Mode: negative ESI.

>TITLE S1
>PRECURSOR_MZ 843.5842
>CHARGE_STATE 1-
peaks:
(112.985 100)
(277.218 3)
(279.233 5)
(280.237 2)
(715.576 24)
The ion is C43H85N2NaO10P-. This ion alone may not settle the call. (p = 0.95). Elutes at 11.8 min. CE 30.
Peak assignments: 279.233 C18H31O2-; 112.985 C2H2NaO4-

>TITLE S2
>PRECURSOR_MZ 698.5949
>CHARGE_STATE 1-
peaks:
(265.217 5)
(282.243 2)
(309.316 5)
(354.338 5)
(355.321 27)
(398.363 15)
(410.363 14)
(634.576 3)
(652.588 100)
The ion is C41H80NO7-. Class: Sphingolipids. (p = 1.00). Elutes at 12.4 min. CE 30.
Peak assignments: 652.588 C40H78NO5-; 410.363 C25H48NO3-; 398.363 C24H48NO3-; 355.321 C22H43O3-; 354.338 C22H44NO2-; 309.316 C21H41O-; 265.217 C17H29O2-

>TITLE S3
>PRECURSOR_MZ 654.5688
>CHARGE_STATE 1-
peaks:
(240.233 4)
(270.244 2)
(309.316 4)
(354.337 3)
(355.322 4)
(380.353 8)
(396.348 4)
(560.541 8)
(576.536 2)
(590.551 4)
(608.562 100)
The ion is C39H76NO6-. (p = 1.00). Elutes at 12.4 min. CE 30.
Peak assignments: 608.562 C38H74NO4-; 590.551 C38H72NO3-; 560.541 C37H70NO2-; 380.353 C24H46NO2-; 355.322 C22H43O3-; 309.316 C21H41O-; 240.233 C15H30NO-

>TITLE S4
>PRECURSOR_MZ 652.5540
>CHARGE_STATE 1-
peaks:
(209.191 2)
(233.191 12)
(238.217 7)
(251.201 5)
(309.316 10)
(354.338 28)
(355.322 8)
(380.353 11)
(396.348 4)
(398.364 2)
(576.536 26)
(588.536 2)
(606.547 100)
The ion is C39H74NO6-. (p = 1.00). Elutes at 12.1 min. CE 30.
Peak assignments: 606.547 C38H72NO4-; 576.536 C37H70NO3-; 396.348 C24H46NO3-; 380.353 C24H46NO2-; 355.322 C22H43O3-; 354.338 C22H44NO2-; 309.316 C21H41O-; 251.201 C16H27O2-; 238.217 C15H28NO-; 233.191 C16H25O-

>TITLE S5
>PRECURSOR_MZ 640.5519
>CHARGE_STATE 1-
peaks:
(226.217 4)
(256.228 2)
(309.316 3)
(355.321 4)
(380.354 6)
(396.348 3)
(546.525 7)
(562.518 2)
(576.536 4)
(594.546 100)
The ion is C38H74NO6-. (p = 0.98). Elutes at 12.1 min. CE 30.
Peak assignments: 594.546 C37H72NO4-; 576.536 C37H70NO3-; 546.525 C36H68NO2-; 380.354 C24H46NO2-

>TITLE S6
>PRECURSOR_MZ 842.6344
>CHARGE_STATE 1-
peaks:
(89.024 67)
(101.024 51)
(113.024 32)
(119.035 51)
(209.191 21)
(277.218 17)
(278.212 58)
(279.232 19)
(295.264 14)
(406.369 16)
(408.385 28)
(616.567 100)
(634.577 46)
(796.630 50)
The ion is C47H88NO11-. (p = 0.98). Elutes at 12.2 min. CE 30.
Peak assignments: 796.630 C46H86NO9-; 634.577 C40H76NO4-; 616.567 C40H74NO3-; 408.385 C26H50NO2-; 406.369 C26H48NO2-; 295.264 C19H35O2-; 279.232 C18H31O2-; 278.212 C17H28NO2-; 277.218 C18H29O2-; 209.191 C14H25O-; 119.035 C4H7O4-; 113.024 C5H5O3-; 101.024 C4H5O3-; 89.024 C3H5O3-

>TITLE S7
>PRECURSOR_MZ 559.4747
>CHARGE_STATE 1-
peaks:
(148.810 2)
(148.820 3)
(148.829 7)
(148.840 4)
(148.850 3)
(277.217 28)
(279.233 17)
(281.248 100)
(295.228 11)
The ion is C36H63O4-. Class: Fatty Acyls. (p = 1.00). Elutes at 11.6 min. CE 30.
Peak assignments: 295.228 C18H31O3-; 281.248 C18H33O2-; 279.233 C18H31O2-; 277.217 C18H29O2-

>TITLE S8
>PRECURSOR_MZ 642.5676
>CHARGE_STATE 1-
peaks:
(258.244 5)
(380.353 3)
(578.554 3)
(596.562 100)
The ion is C38H76NO6-. (p = 1.00). Elutes at 12.3 min. CE 30.
Peak assignments: 596.562 C37H74NO4-; 258.244 C15H32NO2-

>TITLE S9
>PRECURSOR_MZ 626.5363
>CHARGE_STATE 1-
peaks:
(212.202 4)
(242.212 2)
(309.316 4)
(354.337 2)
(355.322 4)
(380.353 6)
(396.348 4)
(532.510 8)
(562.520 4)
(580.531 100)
The ion is C37H72NO6-. Class: Organooxygen compounds. (p = 0.99). Elutes at 11.9 min. CE 30.
Peak assignments: 580.531 C36H70NO4-; 562.520 C36H68NO3-; 532.510 C35H66NO2-; 380.353 C24H46NO2-; 212.202 C13H26NO-

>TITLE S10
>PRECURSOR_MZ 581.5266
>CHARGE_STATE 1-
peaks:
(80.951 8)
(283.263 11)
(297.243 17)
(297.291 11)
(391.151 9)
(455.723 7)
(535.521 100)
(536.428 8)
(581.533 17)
Ion formula probably C35H69N2O4-. (p = 0.78). Elutes at 11.8 min. CE 30.
Peak assignments: 535.521 C34H67N2O2-; 297.291 C18H37N2O-; 297.243 C18H33O3-; 283.263 C18H35O2-

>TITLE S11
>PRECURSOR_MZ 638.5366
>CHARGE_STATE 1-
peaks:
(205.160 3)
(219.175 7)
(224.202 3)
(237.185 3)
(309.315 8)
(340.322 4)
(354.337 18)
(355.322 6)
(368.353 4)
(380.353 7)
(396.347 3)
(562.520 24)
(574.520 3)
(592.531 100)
The ion is C38H72NO6-. (p = 0.90). Elutes at 11.8 min. CE 30.
Peak assignments: 592.531 C37H70NO4-; 562.520 C36H68NO3-; 380.353 C24H46NO2-; 368.353 C23H46NO2-; 355.322 C22H43O3-; 354.337 C22H44NO2-; 309.315 C21H41O-; 219.175 C15H23O-

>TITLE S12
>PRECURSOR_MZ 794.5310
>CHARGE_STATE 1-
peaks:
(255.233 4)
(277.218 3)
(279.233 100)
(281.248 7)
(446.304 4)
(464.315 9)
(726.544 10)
[M-H+HCOONa]- of PE O-36:3, C41H78NO7P. This ion alone may not settle the call. (p = 0.90). Elutes at 12.0 min. CE 30.
Peak assignments: 464.315 C23H47NO6P-; 281.248 C18H33O2-; 279.233 C18H31O2-

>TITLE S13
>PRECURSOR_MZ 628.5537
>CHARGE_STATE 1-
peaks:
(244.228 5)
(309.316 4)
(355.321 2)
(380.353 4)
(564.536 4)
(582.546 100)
The ion is C37H74NO6-. Class: Sphingolipids. (p = 1.00). Elutes at 12.1 min. CE 30.
Peak assignments: 582.546 C36H72NO4-; 244.228 C14H30NO2-

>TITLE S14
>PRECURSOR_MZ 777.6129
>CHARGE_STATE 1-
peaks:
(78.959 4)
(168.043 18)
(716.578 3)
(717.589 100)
[M+HCOO]- of SM 36:0;O2, C41H85N2O6P. (p = 0.96). Elutes at 12.3 min. CE 30.
Peak assignments: 717.589 C40H82N2O6P-; 168.043 C4H11NO4P-

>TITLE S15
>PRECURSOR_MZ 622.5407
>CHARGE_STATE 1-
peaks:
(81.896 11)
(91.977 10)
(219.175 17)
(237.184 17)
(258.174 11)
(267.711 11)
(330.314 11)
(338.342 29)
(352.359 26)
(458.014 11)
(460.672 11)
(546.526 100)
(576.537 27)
The ion is C38H72NO5-. Class: Fatty Acyls. (p = 0.99). Elutes at 12.2 min. CE 30.
Peak assignments: 576.537 C37H70NO3-; 546.526 C36H68NO2-; 352.359 C23H46NO-; 338.342 C22H44NO-; 219.175 C15H23O-

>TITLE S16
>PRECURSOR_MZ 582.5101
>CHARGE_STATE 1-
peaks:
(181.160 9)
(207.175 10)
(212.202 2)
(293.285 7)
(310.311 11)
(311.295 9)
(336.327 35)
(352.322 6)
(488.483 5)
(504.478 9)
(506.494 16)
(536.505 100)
The ion is C35H68NO5-. Class: Sphingolipids. (p = 0.99). Elutes at 11.6 min. CE 30.
Peak assignments: 536.505 C34H66NO3-; 506.494 C33H64NO2-; 504.478 C33H62NO2-; 488.483 C33H62NO-; 352.322 C22H42NO2-; 336.327 C22H42NO-; 311.295 C20H39O2-; 310.311 C20H40NO-; 293.285 C20H37O-; 207.175 C14H23O-; 181.160 C12H21O-

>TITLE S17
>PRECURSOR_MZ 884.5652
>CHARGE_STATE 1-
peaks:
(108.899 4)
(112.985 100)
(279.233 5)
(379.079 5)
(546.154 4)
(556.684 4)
The ion is C45H84NNaO12P-. This ion alone may not settle the call. (p = 0.95). Elutes at 11.7 min. CE 30.
Peak assignments: 279.233 C18H31O2-; 112.985 C2H2NaO4-

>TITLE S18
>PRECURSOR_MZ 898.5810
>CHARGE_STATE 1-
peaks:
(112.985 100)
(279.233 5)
The ion is C46H86NNaO12P-. This ion alone may not settle the call. (p = 0.95). Elutes at 12.0 min. CE 30.
Peak assignments: 279.233 C18H31O2-; 112.985 C2H2NaO4-

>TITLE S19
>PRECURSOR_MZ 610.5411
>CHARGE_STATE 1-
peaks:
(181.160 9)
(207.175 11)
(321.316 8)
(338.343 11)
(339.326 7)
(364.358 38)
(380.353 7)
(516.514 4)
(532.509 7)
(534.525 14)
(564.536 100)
The ion is C37H72NO5-. Class: Sphingolipids. (p = 1.00). Elutes at 12.3 min. CE 30.
Peak assignments: 564.536 C36H70NO3-; 534.525 C35H68NO2-; 532.509 C35H66NO2-; 516.514 C35H66NO-; 380.353 C24H46NO2-; 364.358 C24H46NO-; 339.326 C22H43O2-; 338.343 C22H44NO-; 321.316 C22H41O-; 207.175 C14H23O-; 181.160 C12H21O-

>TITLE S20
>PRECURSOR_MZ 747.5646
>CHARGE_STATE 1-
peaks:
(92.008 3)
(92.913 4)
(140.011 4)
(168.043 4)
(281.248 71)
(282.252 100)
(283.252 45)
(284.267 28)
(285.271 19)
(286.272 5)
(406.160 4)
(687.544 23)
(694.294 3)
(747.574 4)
sphingomyelin; SM 34:1;O2; C39H79N2O6P; [M+HCOO]-. Elutes at 12.1 min. CE 30.
Peak assignments: 747.574 precursor; 687.544 C38H76N2O6P-; 281.248 C18H33O2-; 168.043 C4H11NO4P-; 140.011 C2H7NO4P-

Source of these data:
Sample origin: Helicoverpa armigera
Instrument: Thermo Fusion Tribrid Orbitrap
Sample metadata: material: whole larvae; time: early response (0.5-6 h); treatment: artificial diet (control); method: negative mode; medium: artificial diet; chromatography: Reversed phase; ACQUITY UPLC HSS T3 (100 x 2.1mm,1.8um)
Study: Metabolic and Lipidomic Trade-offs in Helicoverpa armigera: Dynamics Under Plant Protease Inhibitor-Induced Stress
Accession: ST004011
